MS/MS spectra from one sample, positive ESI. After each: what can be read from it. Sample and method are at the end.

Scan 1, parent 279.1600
81.0699 33 C6H9+
93.0697 29 C7H9+
95.0854 41 C7H11+
105.0697 31 C8H9+
107.0853 35 C8H11+
109.1010 35 C8H13+
119.0853 34 C9H11+
121.1010 26
133.1009 29
135.0802 27 C9H11O+
145.1010 35
159.1168 37
173.1321 42 C13H17+
195.0909 59
201.1269 35 C14H17O+
215.1428 36 C15H19O+
219.1377 70 C14H19O2+
233.1534 64 C15H21O2+
243.1377 34 C16H19O2+
261.1482 83 C16H21O3+
261.1841 36
279.1576 100 C16H23O4+ (precursor)
C16H23O4+; most likely C16H22O4 as [M+H]+. No structure assigned. Eluted at 7.5 min.

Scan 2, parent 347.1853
81.0699 27 C6H9+
93.0698 26 C7H9+
95.0854 30 C7H11+
105.0698 22 C8H9+
107.0854 29 C8H11+
109.1011 22 C8H13+
119.0852 23 C9H11+
121.1010 24
131.0853 22 C10H11+
133.1009 17
139.0751 17 C8H11O2+
145.1010 26
149.0957 15 C10H13O+
153.0907 15 C9H13O2+
157.1010 17 C12H13+
159.1167 17
283.1688 46 C19H23O2+
301.1792 24 C19H25O3+
311.1633 36 C20H23O3+
329.1746 52 C20H25O4+
329.2057 17
347.1830 100 C20H27O5+ (precursor)
The ion is C20H27O5+. Eluted at 7.5 min.

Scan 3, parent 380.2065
95.0854 19 C7H11+
105.0698 19 C8H9+
107.0853 21 C8H11+
115.0752 24 C6H11O2+
119.0854 22 C9H11+
131.0854 19 C10H11+
135.0802 21 C9H11O+
163.0753 19 C10H11O2+
177.0909 25 C11H13O2+
217.1222 26 C14H17O2+
267.1375 86 C18H19O2+
271.1690 24 C18H23O2+
281.1531 88 C19H21O2+
285.1482 30 C18H21O3+
299.1635 100 C19H23O3+
309.1482 43 C20H21O3+
317.1742 38 C19H25O4+
327.1587 92 C20H23O4+
327.1958 23
345.1692 90 C20H25O5+
345.2072 27
363.1800 55 C20H27O6+
C20H30NO6+; most likely C20H26O6 as [M+NH4]+. No structure assigned. Eluted at 7.5 min.
